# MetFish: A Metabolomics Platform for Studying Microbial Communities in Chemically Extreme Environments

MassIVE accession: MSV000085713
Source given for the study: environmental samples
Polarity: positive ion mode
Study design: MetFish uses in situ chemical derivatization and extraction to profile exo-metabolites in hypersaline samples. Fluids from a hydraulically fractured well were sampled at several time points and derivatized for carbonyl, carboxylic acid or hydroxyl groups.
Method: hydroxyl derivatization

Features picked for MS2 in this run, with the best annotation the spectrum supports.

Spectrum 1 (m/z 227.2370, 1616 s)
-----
55.0551;19 "C4H7+",
57.0707;61 "C4H9+",
69.0707;100 "C5H9+",
70.0739;1,
71.0863;40 "C5H11+",
81.0705;1,
83.0862;78 "C6H11+",
84.0896;1,
85.1018;34 "C6H13+",
95.0860;3,
97.1018;51 "C7H13+",
101.0966;1,
111.1172;20 "C8H15+",
125.1324;4,
129.1274;1,
143.1432;1
-----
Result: Composition C15H31O+; not identified further. Estimated probability 0.99.

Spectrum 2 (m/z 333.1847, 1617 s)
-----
57.0708;1,
91.0549;5 "C7H7+",
105.0342;2 "C7H5O+",
105.0704;11 "C8H9+",
117.0704;1,
119.0859;33 "C9H11+",
120.0891;2,
131.0861;2 "C10H11+",
143.0857;8 "C11H11+",
145.1013;1 "C11H13+",
155.0856;1 "C12H11+",
166.9860;14,
167.0856;1 "C13H11+",
169.1014;2 "C13H13+",
171.1172;1 "C13H15+",
173.0957;3,
181.1008;1,
201.0914;1,
209.1330;3 "C16H17+",
231.1167;1,
233.1322;1,
237.1277;1,
245.1328;1,
273.1270;1,
287.1801;1 "C22H23+ (loss of CH2O2)",
315.1749;1,
318.1626;1,
333.1853;100 "C23H25O2+ precursor"
-----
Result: Composition C23H25O2+; not identified further. Estimated probability 0.96.

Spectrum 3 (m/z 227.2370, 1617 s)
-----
55.0551;24 "C4H7+",
57.0707;59 "C4H9+",
67.0548;1,
69.0707;100 "C5H9+",
70.0740;3,
71.0863;45 "C5H11+",
81.0704;2,
83.0862;75 "C6H11+",
84.0896;2,
85.1019;32 "C6H13+",
95.0860;1,
97.1018;50 "C7H13+",
98.1052;2,
111.1173;19 "C8H15+",
114.9615;1,
115.1120;1,
125.1327;6 "C9H17+",
129.1278;1,
200.0476;2
-----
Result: Composition C15H31O+; not identified further. Estimated probability 0.99.

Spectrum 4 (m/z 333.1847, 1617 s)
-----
91.0548;5 "C7H7+",
105.0342;2 "C7H5O+",
105.0704;10 "C8H9+",
119.0859;30 "C9H11+",
120.0893;2,
131.0856;1 "C10H11+",
143.0858;7 "C11H11+",
145.1012;1 "C11H13+",
155.0857;1,
157.1015;1 "C12H13+",
165.9782;1,
166.9861;11,
167.0856;1 "C13H11+",
167.9888;1,
169.1016;2 "C13H13+",
171.1172;2 "C13H15+",
173.0960;3 "C12H13O+",
181.1014;1,
183.1171;1,
201.0906;1,
209.1328;4 "C16H17+",
211.1484;1,
231.1169;1,
233.1330;1,
287.1794;1,
315.1751;1 "C23H23O+ (loss of H2O)",
318.1619;2,
333.1853;100 "C23H25O2+ precursor"
-----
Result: Composition C23H25O2+; not identified further. Estimated probability 0.96.

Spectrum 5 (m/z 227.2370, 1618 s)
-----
55.0551;23 "C4H7+",
57.0707;62 "C4H9+",
69.0707;100 "C5H9+",
70.0739;3,
71.0863;38 "C5H11+",
73.0652;1,
81.0704;3,
83.0862;79 "C6H11+",
84.0895;2,
85.1018;34 "C6H13+",
95.0862;1,
97.1018;47 "C7H13+",
98.1052;1,
111.1173;19 "C8H15+",
125.1327;4 "C9H17+",
143.1434;1
-----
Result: Composition C15H31O+; not identified further. Estimated probability 0.99.

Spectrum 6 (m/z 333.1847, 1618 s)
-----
91.0549;5 "C7H7+",
105.0339;2 "C7H5O+",
105.0704;10 "C8H9+",
119.0860;31 "C9H11+",
120.0893;2,
131.0860;2 "C10H11+",
143.0859;7 "C11H11+",
145.1013;1 "C11H13+",
155.0858;1 "C12H11+",
157.1014;2 "C12H13+",
165.9781;1,
166.9862;11,
167.0860;1,
169.1012;1,
171.0809;1,
171.1173;1 "C13H15+",
173.0964;3 "C12H13O+",
181.1012;1,
183.1176;1,
201.0916;1 "C13H13O2+",
209.1328;4 "C16H17+",
211.1113;1,
231.1168;1,
245.1328;1,
287.1809;1,
315.1739;1,
318.1627;2,
333.1854;100 "C23H25O2+ precursor"
-----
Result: Composition C23H25O2+; not identified further. Estimated probability 0.96.

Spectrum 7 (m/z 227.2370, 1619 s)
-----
55.0551;21 "C4H7+",
57.0707;60 "C4H9+",
67.0549;1,
69.0707;100 "C5H9+",
70.0741;2,
71.0863;40 "C5H11+",
81.0706;4,
83.0862;76 "C6H11+",
84.0897;3,
85.1019;32 "C6H13+",
95.0860;3,
97.1018;48 "C7H13+",
98.1052;1,
101.0971;1,
111.1173;16 "C8H15+",
125.1328;6 "C9H17+",
129.1276;2
-----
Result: Composition C15H31O+; not identified further. Estimated probability 0.99.

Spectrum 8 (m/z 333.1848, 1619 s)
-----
91.0548;5 "C7H7+",
105.0341;2 "C7H5O+",
105.0704;10 "C8H9+",
119.0859;30 "C9H11+",
120.0894;1,
131.0859;1 "C10H11+",
143.0858;6 "C11H11+",
145.1016;1,
155.0859;1 "C12H11+",
157.1015;1 "C12H13+",
165.9784;1,
166.9862;10,
167.0855;1 "C13H11+",
169.1010;1,
171.0808;1,
171.1173;1,
173.0966;2 "C12H13O+",
181.1027;1,
197.0967;1,
201.0915;1,
209.1329;4 "C16H17+",
211.1481;1,
231.1169;1,
233.1316;1,
287.1792;1,
315.1740;1,
318.1621;2,
333.1853;100 "C23H25O2+ precursor"
-----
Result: Composition C23H25O2+; not identified further. Estimated probability 0.96.

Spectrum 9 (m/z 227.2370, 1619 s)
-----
55.0551;22 "C4H7+",
57.0707;57 "C4H9+",
59.0499;1,
67.0550;1,
69.0707;100 "C5H9+",
70.0740;3,
71.0863;36 "C5H11+",
81.0704;3,
83.0862;69 "C6H11+",
84.0893;1,
85.1019;31 "C6H13+",
86.1055;1,
95.0861;1,
97.1018;47 "C7H13+",
111.1173;19 "C8H15+",
114.9615;1,
125.1330;5 "C9H17+",
129.1281;1
-----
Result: Composition C15H31O+; not identified further. Estimated probability 0.99.

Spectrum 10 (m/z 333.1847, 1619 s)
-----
91.0548;5 "C7H7+",
105.0340;2 "C7H5O+",
105.0704;10 "C8H9+",
119.0860;30 "C9H11+",
120.0891;2,
131.0858;1 "C10H11+",
143.0858;7 "C11H11+",
145.1011;2 "C11H13+",
155.0854;1,
157.1011;1,
166.9861;9,
167.0857;1,
167.9892;1,
169.1011;1,
171.0808;1,
171.1173;1,
173.0964;3 "C12H13O+",
181.1015;1,
197.0968;1,
209.1333;3 "C16H17+",
211.1488;1,
231.1168;1,
245.1322;1,
287.1794;1,
315.1752;1,
318.1618;1,
333.1853;100 "C23H25O2+ precursor"
-----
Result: Composition C23H25O2+; not identified further. Estimated probability 0.96.

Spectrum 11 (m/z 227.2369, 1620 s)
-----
55.0551;25 "C4H7+",
57.0707;64 "C4H9+",
58.0739;1,
69.0707;100 "C5H9+",
70.0740;3,
71.0863;41 "C5H11+",
73.0654;1,
81.0706;1,
83.0862;76 "C6H11+",
84.0895;3,
85.1019;33 "C6H13+",
95.0861;1,
97.1018;51 "C7H13+",
98.1049;1,
101.0966;1,
111.1172;22 "C8H15+",
114.9619;1,
115.1117;1,
125.1325;5 "C9H17+",
129.1274;2,
143.1439;1
-----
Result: Composition C15H31O+; not identified further. Estimated probability 0.99.

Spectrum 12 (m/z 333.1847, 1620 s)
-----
69.0707;1 "C5H9+",
91.0549;5 "C7H7+",
105.0341;2 "C7H5O+",
105.0704;9 "C8H9+",
119.0860;28 "C9H11+",
120.0893;1,
131.0859;1,
143.0858;7 "C11H11+",
145.1014;1 "C11H13+",
155.0856;1,
157.1015;1,
166.9862;9,
167.0857;1 "C13H11+",
169.1017;2 "C13H13+",
171.0808;1,
171.1170;1,
173.0964;3 "C12H13O+",
197.0966;1,
201.0917;1,
209.1327;3 "C16H17+",
211.1484;1,
231.1172;1,
233.1331;1,
245.1329;1,
287.1801;1,
315.1755;1,
318.1615;1,
333.1854;100 "C23H25O2+ precursor"
-----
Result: Composition C23H25O2+; not identified further. Estimated probability 0.96.

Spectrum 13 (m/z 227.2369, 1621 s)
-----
55.0551;22 "C4H7+",
57.0707;54 "C4H9+",
67.0553;1,
69.0707;100 "C5H9+",
70.0742;2,
71.0863;36 "C5H11+",
81.0706;3,
83.0862;71 "C6H11+",
85.1019;27 "C6H13+",
95.0861;2,
97.1018;46 "C7H13+",
111.1173;17 "C8H15+",
112.1204;1,
114.9614;1,
125.1326;5 "C9H17+",
129.1279;2,
143.1436;1
-----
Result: Composition C15H31O+; not identified further. Estimated probability 0.99.

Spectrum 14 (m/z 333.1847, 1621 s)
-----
57.0706;1,
91.0547;4 "C7H7+",
105.0341;2 "C7H5O+",
105.0704;10 "C8H9+",
119.0859;30 "C9H11+",
120.0891;1,
131.0857;1 "C10H11+",
143.0859;5 "C11H11+",
145.1014;1 "C11H13+",
155.0854;1,
157.1010;1,
166.9859;9,
167.0857;1,
169.1009;2,
171.1181;1,
173.0965;2 "C12H13O+",
197.0966;1,
201.0910;1,
209.1328;4 "C16H17+",
233.1316;1,
245.1328;1,
287.1799;1,
318.1615;1,
333.1853;100 "C23H25O2+ precursor"
-----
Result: Composition C23H25O2+; not identified further. Estimated probability 0.96.

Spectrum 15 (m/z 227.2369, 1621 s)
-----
55.0551;25 "C4H7+",
57.0707;63 "C4H9+",
69.0707;100 "C5H9+",
70.0738;1,
71.0863;40 "C5H11+",
81.0708;2,
83.0862;73 "C6H11+",
84.0896;1,
85.1018;35 "C6H13+",
95.0862;1,
97.1018;44 "C7H13+",
101.0963;1,
111.1173;20 "C8H15+",
125.1328;5 "C9H17+",
129.1279;1,
143.1428;1
-----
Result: Composition C15H31O+; not identified further. Estimated probability 0.99.

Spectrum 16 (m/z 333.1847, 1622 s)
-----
91.0548;5 "C7H7+",
105.0340;2 "C7H5O+",
105.0703;9 "C8H9+",
119.0859;28 "C9H11+",
120.0892;1,
131.0860;1 "C10H11+",
143.0858;5 "C11H11+",
145.1012;1,
155.0857;1,
157.1012;1 "C12H13+",
166.9860;9,
167.0855;1,
169.1013;2 "C13H13+",
171.1170;1,
173.0964;3 "C12H13O+",
197.0965;1,
201.0916;1,
209.1329;3 "C16H17+",
211.1483;1,
245.1336;1,
287.1799;1,
318.1610;1,
333.1852;100 "C23H25O2+ precursor"
-----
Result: Composition C23H25O2+; not identified further. Estimated probability 0.96.

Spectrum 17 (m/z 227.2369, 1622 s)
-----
55.0551;25 "C4H7+",
57.0707;63 "C4H9+",
59.0500;1,
69.0707;100 "C5H9+",
70.0739;3,
71.0863;42 "C5H11+",
81.0704;3,
83.0862;76 "C6H11+",
84.0897;2,
85.1019;31 "C6H13+",
95.0862;1,
97.1018;49 "C7H13+",
111.1173;21 "C8H15+",
114.9618;1,
125.1330;5 "C9H17+",
129.1277;3
-----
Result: Composition C15H31O+; not identified further. Estimated probability 0.99.

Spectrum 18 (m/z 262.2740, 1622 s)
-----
55.0551;14 "C4H7+",
57.0707;91 "C4H9+",
59.9911;7,
67.0548;3,
69.0707;100 "C5H9+",
70.0739;5,
71.0863;37 "C5H11+",
81.0707;5 "C6H9+",
83.0863;67 "C6H11+",
85.1017;32 "C6H13+",
95.0860;5 "C7H11+",
97.1019;50 "C7H13+",
111.1174;26 "C8H15+",
115.1123;3,
116.0533;73,
117.0571;4,
123.0811;4,
123.1167;3,
125.1330;7 "C9H17+",
135.1166;4,
143.9973;4,
172.0745;3,
172.1155;83,
173.1200;4,
206.1024;5,
207.0948;19,
245.2267;3,
248.7738;3
-----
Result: Composition C15H36NO2+; not identified further. Another ion of the same compound would help confirm this. Estimated probability 0.90.

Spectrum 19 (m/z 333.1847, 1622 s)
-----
91.0549;4 "C7H7+",
105.0340;2 "C7H5O+",
105.0704;9 "C8H9+",
119.0860;28 "C9H11+",
120.0895;1,
131.0858;1 "C10H11+",
143.0859;6 "C11H11+",
145.1012;1,
155.0859;1,
157.1012;1 "C12H13+",
166.9861;10,
167.0856;1 "C13H11+",
169.1017;1 "C13H13+",
173.0964;2 "C12H13O+",
201.0914;1,
209.1330;4 "C16H17+",
211.1492;1,
231.1167;1,
245.1324;1,
273.1283;1,
315.1753;1,
318.1624;1,
333.1854;100 "C23H25O2+ precursor"
-----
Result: Composition C23H25O2+; not identified further. Estimated probability 0.96.

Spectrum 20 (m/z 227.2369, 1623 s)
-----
55.0551;23 "C4H7+",
57.0707;64 "C4H9+",
58.0740;1,
59.0500;1,
67.0549;1,
69.0707;100 "C5H9+",
70.0739;3,
71.0863;40 "C5H11+",
83.0862;75 "C6H11+",
84.0895;3,
85.1018;32 "C6H13+",
95.0863;3,
97.1018;47 "C7H13+",
98.1050;2,
101.0966;1,
111.1173;22 "C8H15+",
125.1331;5 "C9H17+",
129.1279;1,
143.1431;1,
200.0478;1
-----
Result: Composition C15H31O+; not identified further. Estimated probability 0.99.
